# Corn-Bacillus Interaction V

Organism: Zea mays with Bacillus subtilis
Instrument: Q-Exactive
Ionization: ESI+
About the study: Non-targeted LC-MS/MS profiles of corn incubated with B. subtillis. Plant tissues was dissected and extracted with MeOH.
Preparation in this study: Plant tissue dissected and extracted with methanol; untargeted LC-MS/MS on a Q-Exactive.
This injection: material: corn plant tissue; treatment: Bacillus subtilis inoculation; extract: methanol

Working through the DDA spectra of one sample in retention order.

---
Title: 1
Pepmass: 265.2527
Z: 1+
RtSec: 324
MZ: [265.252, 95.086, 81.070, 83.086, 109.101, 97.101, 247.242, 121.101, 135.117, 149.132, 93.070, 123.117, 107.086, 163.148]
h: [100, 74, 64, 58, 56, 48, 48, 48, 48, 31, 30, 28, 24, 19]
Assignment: The ion is C18H33O+.
Peak formulas, by exact mass: 81.070 = C6H9+; 83.086 = C6H11+; 93.070 = C7H9+; 95.086 = C7H11+; 97.101 = C7H13+; 107.086 = C8H11+; 109.101 = C8H13+; 121.101 = C9H13+; 135.117 = C10H15+; 149.132 = C11H17+; 163.148 = C12H19+; 247.242 = C18H31+ loss of H2O; 265.252 = precursor

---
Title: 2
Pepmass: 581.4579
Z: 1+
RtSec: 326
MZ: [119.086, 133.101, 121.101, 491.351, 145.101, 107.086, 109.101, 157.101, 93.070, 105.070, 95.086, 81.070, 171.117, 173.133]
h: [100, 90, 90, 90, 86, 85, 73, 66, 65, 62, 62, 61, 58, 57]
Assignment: The ion is C38H61O4+.
Peak formulas, by exact mass: 81.070 = C6H9+; 93.070 = C7H9+; 95.086 = C7H11+; 105.070 = C8H9+; 107.086 = C8H11+; 109.101 = C8H13+; 119.086 = C9H11+; 121.101 = C9H13+; 133.101 = C10H13+; 145.101 = C11H13+; 157.101 = C12H13+; 171.117 = C13H15+; 173.133 = C13H17+

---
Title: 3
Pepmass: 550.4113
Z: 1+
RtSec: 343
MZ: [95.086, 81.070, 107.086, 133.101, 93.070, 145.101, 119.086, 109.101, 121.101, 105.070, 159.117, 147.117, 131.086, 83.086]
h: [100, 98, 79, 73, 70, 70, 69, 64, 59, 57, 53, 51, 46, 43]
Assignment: Formula C32H52O6 ([M+NH4]+), rings plus double bonds: 7. No structure assigned.
Peak formulas, by exact mass: 81.070 = C6H9+; 83.086 = C6H11+; 93.070 = C7H9+; 95.086 = C7H11+; 105.070 = C8H9+; 107.086 = C8H11+; 109.101 = C8H13+; 119.086 = C9H11+; 121.101 = C9H13+; 131.086 = C10H11+; 133.101 = C10H13+; 145.101 = C11H13+; 147.117 = C11H15+; 159.117 = C12H15+

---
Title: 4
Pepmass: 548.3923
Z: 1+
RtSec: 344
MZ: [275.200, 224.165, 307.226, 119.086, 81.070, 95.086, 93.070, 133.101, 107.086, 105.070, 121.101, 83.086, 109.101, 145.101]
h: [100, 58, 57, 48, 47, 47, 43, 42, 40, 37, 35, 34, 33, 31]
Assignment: The ion is C32H54NO6+.
Peak formulas, by exact mass: 81.070 = C6H9+; 83.086 = C6H11+; 93.070 = C7H9+; 95.086 = C7H11+; 105.070 = C8H9+; 107.086 = C8H11+; 109.101 = C8H13+; 119.086 = C9H11+; 121.101 = C9H13+; 133.101 = C10H13+; 145.101 = C11H13+; 224.165 = C13H22NO2+; 275.200 = C18H27O2+; 307.226 = C19H31O3+

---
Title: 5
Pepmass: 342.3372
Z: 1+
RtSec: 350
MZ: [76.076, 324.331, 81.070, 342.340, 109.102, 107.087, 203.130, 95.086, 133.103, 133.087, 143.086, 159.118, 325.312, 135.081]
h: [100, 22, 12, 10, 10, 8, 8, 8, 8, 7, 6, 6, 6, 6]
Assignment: Ion C21H44NO2+, likely [M+H]+ of C21H43NO2; structure open.
Peak formulas, by exact mass: 76.076 = C3H10NO+; 81.070 = C6H9+; 95.086 = C7H11+; 109.102 = C8H13+; 342.340 = precursor
Ranked candidates for C21H43NO2 [M+H]+: N-(2-hydroxypropyl)octadecanamide, CCCCCCCCCCCCCCCCCC(=O)NCC(C)O, p=10%; none of these, p=90%

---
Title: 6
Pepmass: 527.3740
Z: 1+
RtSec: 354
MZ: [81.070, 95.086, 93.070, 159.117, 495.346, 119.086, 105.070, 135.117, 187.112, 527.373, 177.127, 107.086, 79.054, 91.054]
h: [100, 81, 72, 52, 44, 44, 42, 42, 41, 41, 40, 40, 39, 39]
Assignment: The ion is C33H51O5+.
Peak formulas, by exact mass: 79.054 = C6H7+; 81.070 = C6H9+; 91.054 = C7H7+; 93.070 = C7H9+; 95.086 = C7H11+; 105.070 = C8H9+; 107.086 = C8H11+; 119.086 = C9H11+; 135.117 = C10H15+; 159.117 = C12H15+; 177.127 = C12H17O+; 187.112 = C13H15O+; 495.346 = C32H47O4+ loss of CH4O; 527.373 = precursor

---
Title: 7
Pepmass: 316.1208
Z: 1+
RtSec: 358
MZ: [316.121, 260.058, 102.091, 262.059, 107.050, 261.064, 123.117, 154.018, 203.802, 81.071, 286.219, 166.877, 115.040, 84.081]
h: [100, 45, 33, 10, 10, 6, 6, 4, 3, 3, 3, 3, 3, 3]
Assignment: Bumetrizole, Cc1cc(-n2nc3ccc(Cl)cc3n2)c(O)c(C(C)(C)C)c1 or a close isomer (C17H18ClN3O, [M+H]+).
Peak formulas, by exact mass: 81.071 = C6H9+; 84.081 = C5H10N+; 102.091 = C5H12NO+; 107.050 = C7H7O+; 260.058 = C13H11ClN3O+ loss of C4H8; 316.121 = precursor
Ranked candidates for C17H18ClN3O [M+H]+: Bumetrizole, Cc1cc(-n2nc3ccc(Cl)cc3n2)c(O)c(C(C)(C)C)c1, p=49%; none of these, p=51%

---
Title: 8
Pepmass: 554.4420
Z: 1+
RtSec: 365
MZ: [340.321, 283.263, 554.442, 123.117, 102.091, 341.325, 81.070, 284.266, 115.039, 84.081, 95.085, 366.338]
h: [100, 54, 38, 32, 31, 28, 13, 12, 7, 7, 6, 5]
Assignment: The ion is C32H60NO6+. Class: Fatty Acyls.
Peak formulas, by exact mass: 81.070 = C6H9+; 84.081 = C5H10N+; 95.085 = C7H11+; 102.091 = C5H12NO+; 115.039 = C5H7O3+; 283.263 = C18H35O2+; 340.321 = C21H42NO2+; 366.338 = C23H44NO2+; 554.442 = precursor

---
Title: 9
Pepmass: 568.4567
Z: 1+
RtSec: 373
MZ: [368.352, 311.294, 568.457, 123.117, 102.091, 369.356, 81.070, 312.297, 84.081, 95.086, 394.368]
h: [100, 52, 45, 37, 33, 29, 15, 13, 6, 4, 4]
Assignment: Ion C33H62NO6+, likely [M+H]+ of C33H61NO6; structure open.
Peak formulas, by exact mass: 81.070 = C6H9+; 84.081 = C5H10N+; 95.086 = C7H11+; 102.091 = C5H12NO+; 311.294 = C20H39O2+; 368.352 = C23H46NO2+; 394.368 = C25H48NO2+; 568.457 = precursor
Ranked candidates for C33H61NO6 [M+H]+: CCCCCCCCCCCCCCCCCC(=O)OCCN1C(C)(C)CC(OC(=O)CCC(=O)O)CC1(C)C (in silico), p=22%; none of these, p=78%

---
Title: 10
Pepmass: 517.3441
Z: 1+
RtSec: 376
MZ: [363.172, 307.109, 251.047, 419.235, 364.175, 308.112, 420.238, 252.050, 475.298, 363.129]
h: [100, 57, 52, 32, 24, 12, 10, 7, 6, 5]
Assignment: Ion C31H50O4P+, likely [M+H]+ of C31H49O4P; structure open.
Peak formulas, by exact mass: 251.047 = C12H12O4P+; 307.109 = C16H20O4P+; 363.172 = C20H28O4P+; 419.235 = C24H36O4P+ loss of C7H14; 475.298 = C28H44O4P+ loss of C3H6
Ranked candidates for C31H49O4P [M+H]+: CC(C)OP(=O)(Oc1ccc(C(C)(C)C)cc1C(C)(C)C)Oc1ccc(C(C)(C)C)cc1C(C)(C)C (in silico), p=14%; CCCOP(=O)(Oc1ccc(C(C)(C)C)cc1C(C)(C)C)Oc1ccc(C(C)(C)C)cc1C(C)(C)C (in silico), p=6%; none of these, p=80%

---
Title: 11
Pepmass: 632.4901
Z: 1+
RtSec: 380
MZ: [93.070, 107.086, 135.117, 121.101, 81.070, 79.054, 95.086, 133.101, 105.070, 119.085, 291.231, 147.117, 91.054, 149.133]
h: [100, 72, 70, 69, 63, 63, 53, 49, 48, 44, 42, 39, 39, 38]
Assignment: Formula C38H65NO6 ([M+H]+), rings plus double bonds: 7. No structure assigned.
Peak formulas, by exact mass: 79.054 = C6H7+; 81.070 = C6H9+; 91.054 = C7H7+; 93.070 = C7H9+; 95.086 = C7H11+; 105.070 = C8H9+; 107.086 = C8H11+; 119.085 = C9H11+; 121.101 = C9H13+; 133.101 = C10H13+; 135.117 = C10H15+; 147.117 = C11H15+; 149.133 = C11H17+; 291.231 = C19H31O2+

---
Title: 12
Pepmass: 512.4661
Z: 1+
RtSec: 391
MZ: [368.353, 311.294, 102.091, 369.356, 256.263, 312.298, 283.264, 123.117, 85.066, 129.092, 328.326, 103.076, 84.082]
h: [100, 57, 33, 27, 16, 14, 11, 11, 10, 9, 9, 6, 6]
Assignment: The ion is C31H62NO4+. Class: Fatty Acyls.
Peak formulas, by exact mass: 84.082 = C5H10N+; 85.066 = C5H9O+; 102.091 = C5H12NO+; 256.263 = C16H34NO+; 283.264 = C18H35O2+; 311.294 = C20H39O2+; 368.353 = C23H46NO2+
